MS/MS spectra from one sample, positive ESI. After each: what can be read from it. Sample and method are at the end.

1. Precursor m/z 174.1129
72.0812 (17, C4H10N+), 86.0966 (13, C5H12N+), 87.0442 (30, C4H7O2+), 93.0701 (22, C7H9+), 95.0857 (14, C7H11+), 97.0649 (65, C6H9O+), 106.9923 (21), 111.0808 (20, C7H11O+), 114.0916 (15, C6H12NO+), 125.0031 (28), 128.1074 (13, C7H14NO+), 129.0915 (17, C7H13O2+), 139.0758 (38, C8H11O2+), 141.0914 (52), 156.1022 (100, C8H14NO2+), 157.0862 (14, C8H13O3+), 158.0034 (13), 174.1128 (31, precursor)
Call: The ion is C8H16NO3+. (p = 0.94). tR 1.3 min.

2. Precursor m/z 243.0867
61.0289 (11, C2H5O2+), 109.0651 (10, C7H9O+), 121.0653 (9, C8H9O+), 123.0443 (20, C7H7O2+), 133.0287 (10, C8H5O2+), 137.0602 (16, C8H9O2+), 140.0472 (59, C7H8O3+•), 155.0705 (100, C8H11O3+), 165.0549 (19, C9H9O3+), 179.0705 (12, C10H11O3+), 181.0499 (64, C9H9O4+), 193.0500 (20, C10H9O4+), 195.0657 (11, C10H11O4+), 197.0817 (8, C10H13O4+), 198.1130 (38), 207.0657 (26, C11H11O4+), 225.0760 (18, C11H13O5+), 243.0865 (17, precursor)
Call: Ion C11H15O6+, likely [M+H]+ of C11H14O6; structure open. Likely class: Organooxygen compounds. (p = 0.96). tR 1.4 min.
Possible structures for C11H14O6 [M+H]+ (probability): 2,3-dihydroxy-1-(4-hydroxy-3,5-dimethoxyphenyl)propan-1-one, COc1cc(C(=O)C(O)CO)cc(OC)c1O, p=44%; something else, p=56%

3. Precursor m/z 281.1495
55.0548 (7, C4H7+), 72.0811 (100, C4H10N+), 73.0844 (5), 87.0442 (6), 91.8913 (5), 101.0600 (7), 123.0445 (6, C7H7O2+), 136.0761 (8, C8H10NO+), 163.1232 (10), 165.0552 (5, C9H9O3+), 165.0664 (3), 166.0864 (4), 182.0814 (16, C9H12NO3+), 183.1136 (5), 201.0555 (3), 219.0654 (3), 237.1598 (3), 281.1482 (19, precursor)
Call: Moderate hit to Val-Tyr, CC(C)C(N)C(=O)NC(Cc1ccc(O)cc1)C(=O)O; C14H20N2O4 as [M+H]+. The formula is firmer than the structure. Class: Organic acids and derivatives > Carboxylic acids and derivatives. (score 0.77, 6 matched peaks). tR 1.4 min.

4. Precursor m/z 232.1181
72.0811 (38, C4H10N+), 74.0603 (67, C3H8NO+), 76.0396 (41, C2H6NO2+), 86.0966 (51, C5H12N+), 95.0492 (35, C6H7O+), 113.0599 (100, C6H9O2+), 126.0552 (61, C6H8NO2+), 130.0654 (50, C9H8N+), 133.0763 (35), 151.0757 (36, C9H11O2+), 155.0701 (44, C8H11O3+), 164.9306 (37), 179.1074 (42), 197.0816 (68, C10H13O4+), 208.9553 (45), 215.0916 (55, C10H15O5+), 217.0733 (42), 232.1182 (33, precursor)
Call: The ion is C10H18NO5+. (p = 0.91). tR 1.4 min.
Possible structures for C10H14O5 [M+NH4]+ (probability): Acetomycin, CC(=O)OC1OC(=O)C(C)(C(C)=O)C1C, p=7%; (3-acetyl-3,4-dimethyl-5-oxooxolan-2-yl) acetate, CC(=O)OC1OC(=O)C(C)C1(C)C(C)=O, p=5%; something else, p=88%

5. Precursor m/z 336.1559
230.1292 (4, C13H16N3O+), 240.1135 (5, C14H14N3O+), 246.1239 (18, C13H16N3O2+), 247.1278 (3), 258.1240 (36, C14H16N3O2+), 259.1277 (5), 272.1396 (8, C15H18N3O2+), 276.1345 (100, C14H18N3O3+), 277.1381 (14), 282.1241 (7, C16H16N3O2+), 288.1342 (3), 290.1501 (4), 300.1347 (20, C16H18N3O3+), 301.1375 (3), 306.1452 (6, C15H20N3O4+), 318.1449 (28, C16H20N3O4+), 319.1476 (6), 336.1559 (23, precursor)
Call: Ion C16H22N3O5+, likely [M+H]+ of C16H21N3O5; structure open. (p = 0.95). tR 1.4 min.

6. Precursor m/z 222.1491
55.0548 (7, C4H7+), 58.0656 (9, C3H8N+), 59.0496 (1), 73.0287 (1), 83.0493 (4, C5H7O+), 91.0543 (2), 93.0700 (2), 101.0599 (12, C5H9O2+), 119.0494 (7, C8H7O+), 121.0652 (2), 122.0967 (51, C8H12N+), 123.1000 (4), 135.0444 (2), 163.0389 (2), 165.0548 (3), 178.1229 (8, C11H16NO+), 222.1491 (100, precursor)
Call: The ion is C13H20NO2+. May be an in-source fragment. (p = 0.93). tR 1.5 min.

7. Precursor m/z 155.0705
67.0546 (100, C5H7+), 72.9374 (9), 81.0702 (13, C6H9+), 85.0650 (10, C5H9O+), 95.0492 (75, C6H7O+), 95.0855 (19), 96.0525 (9), 97.0650 (34, C6H9O+), 99.0443 (8, C5H7O2+), 109.0651 (23, C7H9O+), 109.1013 (12), 110.0602 (13), 111.0806 (13, C7H11O+), 113.9638 (24), 137.0601 (9, C8H9O2+), 137.0713 (11), 139.0755 (9), 155.0706 (9, precursor)
Call: The ion is C8H11O3+. (p = 1.00). tR 1.5 min.

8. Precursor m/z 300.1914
59.9605 (3), 69.0702 (4, C5H9+), 70.0655 (15, C4H8N+), 70.0836 (3), 77.9103 (3), 86.0965 (29, C5H12N+), 89.0598 (22), 99.0442 (4), 116.0709 (100, C5H10NO2+), 133.0863 (5), 157.1337 (39, C8H17N2O+), 176.0119 (4), 185.1289 (6, C9H17N2O2+), 202.9010 (4), 255.1705 (4, C13H23N2O3+), 277.8434 (3), 283.1755 (4), 284.2512 (4)
Call: Ion C14H26N3O4+, likely [M+H]+ of C14H25N3O4; structure open. Likely class: Carboxylic acids and derivatives. (p = 0.98). tR 1.5 min.
Possible structures for C14H25N3O4 [M+H]+ (probability): Ala-Ile-Pro, CCC(C)C(NC(=O)C(C)N)C(=O)N1CCCC1C(=O)O, p=7%; Leu-Ala-Pro, CC(C)CC(N)C(=O)NC(C)C(=O)N1CCCC1C(=O)O, p=7%; Ala-Leu-Pro, CC(C)CC(NC(=O)C(C)N)C(=O)N1CCCC1C(=O)O, p=3%; Ile-Ala-Pro, CCC(C)C(N)C(=O)NC(C)C(=O)N1CCCC1C(=O)O, p=3%; something else, p=80%

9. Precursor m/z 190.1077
81.0701 (13, C6H9+), 93.0699 (5, C7H9+), 105.9631 (4), 109.0650 (15, C7H9O+), 111.0442 (10, C6H7O2+), 125.0964 (2), 127.0757 (19, C7H11O2+), 130.0654 (4), 131.0858 (2), 137.0601 (100, C8H9O2+), 138.0635 (9), 155.0705 (49, C8H11O3+), 156.0737 (5), 173.0811 (87, C8H13O4+), 174.0845 (9), 190.1073 (3, precursor)
Call: The ion is C8H16NO4+. (p = 1.00). tR 1.5 min.

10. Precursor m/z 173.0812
81.0701 (36, C6H9+), 85.0650 (10, C5H9O+), 90.0551 (11), 91.0544 (3), 93.0699 (6, C7H9+), 97.0649 (3), 109.0650 (61, C7H9O+), 110.0682 (3), 111.0443 (21, C6H7O2+), 114.0916 (6), 119.0493 (4), 127.0756 (26, C7H11O2+), 137.0601 (100, C8H9O2+), 138.0636 (8), 155.0704 (16, C8H11O3+), 156.1021 (8), 156.1383 (4), 173.0812 (10, precursor)
Call: The ion is C8H13O4+. (p = 1.00). tR 1.5 min.

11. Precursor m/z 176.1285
81.0701 (13, C6H9+), 85.0286 (4, C4H5O2+), 95.0856 (13, C7H11+), 97.0649 (18, C6H9O+), 99.0805 (2), 123.0807 (26, C8H11O+), 124.0841 (3), 125.0028 (4), 128.9510 (7), 135.9458 (3), 141.0914 (100, C8H13O2+), 142.0947 (8), 159.1017 (2)
Call: Ion C8H18NO3+, likely [M+NH4]+ of C8H14O3; structure open. (p = 0.95). tR 1.5 min.
Possible structures for C8H14O3 [M+NH4]+ (probability): 5-ethyl-5-[(1R)-1-hydroxyethyl]oxolan-2-one, CCC1(C(C)O)CCC(=O)O1, p=5%; 4-ethyl-5-oxohexanoic acid, CCC(CCC(=O)O)C(C)=O, p=5%; 6-(1-hydroxyethyl)-5-methyloxan-2-one, CC(O)C1OC(=O)CCC1C, p=4%; something else, p=86%

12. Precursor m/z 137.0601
55.9350 (4), 67.0545 (12, C5H7+), 79.0545 (17, C6H7+), 81.0701 (67, C6H9+), 91.0543 (41, C7H7+), 92.0576 (5), 93.0699 (16, C7H9+), 95.0492 (8, C6H7O+), 97.0648 (7), 109.0650 (100, C7H9O+), 110.0605 (13), 110.0683 (7), 113.9640 (5), 119.0495 (14, C8H7O+), 121.0400 (15), 121.0649 (7), 128.9508 (8), 137.0602 (32, precursor)
Call: The ion is C8H9O2+. (p = 1.00). tR 1.5 min.

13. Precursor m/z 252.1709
55.0547 (3), 72.0811 (2), 84.0809 (10, C5H10N+), 87.0442 (3), 101.0599 (5, C5H9O2+), 112.0758 (12, C6H10NO+), 123.0919 (100, C7H11N2+), 124.0952 (8), 130.0866 (26, C6H12NO2+), 135.0920 (13, C8H11N2+), 149.1076 (4, C9H13N2+), 152.0709 (3), 193.0975 (3), 206.1180 (5, C12H16NO2+), 234.1602 (19, C13H20N3O+), 252.1705 (15, precursor)
Call: The ion is C13H22N3O2+. (p = 0.90). tR 1.6 min.

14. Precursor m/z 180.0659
73.0289 (9, C3H5O2+), 80.0499 (10, C5H6N+), 85.0285 (19, C4H5O2+), 97.0287 (7, C5H5O2+), 99.0443 (9, C5H7O2+), 106.0653 (25, C7H8N+), 108.0445 (100, C6H6NO+), 109.0482 (7), 111.9685 (37), 112.9668 (15), 120.0810 (93), 121.0649 (17, C8H9O+), 121.0846 (10), 127.0395 (12, C6H7O3+), 134.0603 (46, C8H8NO+), 152.0708 (51, C8H10NO2+), 163.0758 (11), 180.0654 (15, precursor)
Call: The ion is C9H10NO3+. (p = 0.98). tR 1.6 min.
Possible structures (probability): 2-[2-formyl-5-(hydroxymethyl)pyrrol-1-yl]propanoic acid, CC(C(=O)O)n1c(C=O)ccc1CO as [M+H-H2O]+ (in silico), p=9%; CC1C(=O)OCc2ccc(C=O)n21 as [M+H]+, p=8%; something else, p=83%

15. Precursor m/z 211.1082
89.0598 (9, C4H9O2+), 99.0441 (8, C5H7O2+), 105.0337 (39, C7H5O+), 107.0858 (7, C8H11+), 109.0650 (12, C7H9O+), 147.0919 (30, C9H11N2+), 149.0599 (79, C9H9O2+), 151.0391 (9, C8H7O3+), 153.0912 (8, C9H13O2+), 165.1024 (56, C9H13N2O+), 166.1060 (11), 167.0706 (8, C9H11O3+), 175.0869 (29, C10H11N2O+), 175.1483 (9), 193.0976 (100, C10H13N2O2+), 194.1008 (10), 195.1231 (7), 211.1082 (49, precursor)
Call: The ion is C10H15N2O3+. (p = 0.99). tR 1.6 min.

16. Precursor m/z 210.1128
59.0496 (1, C3H7O+), 69.0702 (3, C5H9+), 73.0287 (3, C3H5O2+), 73.0651 (1, C4H9O+), 87.0441 (3, C4H7O2+), 93.0700 (2, C7H9+), 95.0605 (3), 96.0445 (30, C5H6NO+), 97.0479 (2), 105.0337 (10, C7H5O+), 108.0809 (2, C7H10N+), 109.0649 (2, C7H9O+), 123.0807 (2, C8H11O+), 149.0600 (18, C9H9O2+), 151.0392 (2, C8H7O3+), 165.0546 (2, C9H9O3+), 192.1022 (3, C11H14NO2+), 210.1128 (100, precursor)
Call: The ion is C11H16NO3+. (p = 0.98). tR 1.7 min.

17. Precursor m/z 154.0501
67.0546 (3), 71.0495 (3), 72.9374 (3), 81.0700 (2), 93.0700 (4), 95.0492 (4, C6H7O+), 95.0856 (7), 97.0648 (4), 99.0441 (8, C5H7O2+), 109.0650 (4), 109.1013 (5), 111.0805 (5), 112.0394 (27, C5H6NO2+), 113.9639 (10), 130.0171 (3), 140.0346 (100, C6H6NO3+), 141.0379 (8), 154.0501 (13, precursor)
Call: Ion C7H8NO3+, likely [M+H]+ of C7H7NO3; structure open. (p = 0.99). tR 1.8 min.

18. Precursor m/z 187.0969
79.0545 (8, C6H7+), 81.0701 (22, C6H9+), 95.0856 (32, C7H11+), 105.0701 (9, C8H9+), 105.9349 (5), 109.0651 (8, C7H9O+), 111.0805 (5, C7H11O+), 123.0806 (100, C8H11O+), 124.0841 (10), 125.0963 (6, C8H13O+), 127.0392 (5, C6H7O3+), 141.0914 (13, C8H13O2+), 151.0756 (36, C9H11O2+), 152.0791 (5), 155.0342 (13), 163.9403 (6), 169.0860 (18, C9H13O3+), 187.0968 (9, precursor)
Call: The ion is C9H15O4+. (p = 1.00). tR 1.8 min.

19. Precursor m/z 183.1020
71.0494 (15, C4H7O+), 81.0700 (12, C6H9+), 93.0700 (31, C7H9+), 95.0856 (29, C7H11+), 97.0649 (35, C6H9O+), 99.0441 (100, C5H7O2+), 109.1013 (11, C8H13+), 113.9639 (43), 119.0857 (16, C9H11+), 123.0806 (50, C8H11O+), 125.0599 (81, C7H9O2+), 127.0756 (21, C7H11O2+), 137.0964 (52, C9H13O+), 141.0912 (13, C8H13O2+), 147.0806 (17, C10H11O+), 155.1068 (28, C9H15O2+), 165.0912 (68, C10H13O2+), 183.1019 (56, precursor)
Call: The ion is C10H15O3+. (p = 1.00). tR 1.8 min.

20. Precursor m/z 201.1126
71.0495 (9, C4H7O+), 81.0700 (6, C6H9+), 93.0700 (7, C7H9+), 95.0856 (13, C7H11+), 97.0649 (6, C6H9O+), 99.0441 (100, C5H7O2+), 109.1014 (6, C8H13+), 119.0858 (9, C9H11+), 123.0806 (16, C8H11O+), 125.0600 (18, C7H9O2+), 127.0756 (22, C7H11O2+), 137.0964 (24, C9H13O+), 141.0913 (14, C8H13O2+), 147.0806 (7, C10H11O+), 155.1068 (30, C9H15O2+), 165.0912 (35, C10H13O2+), 183.1019 (61, C10H15O3+), 184.1053 (6)
Call: The ion is C10H17O4+. (p = 1.00). tR 1.9 min.

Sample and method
Source: Homo sapiens
MS platform: Q Exactive
Study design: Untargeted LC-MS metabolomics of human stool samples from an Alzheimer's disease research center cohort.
Material: stool
Title: U19 Stanford ADRC Samples
MassIVE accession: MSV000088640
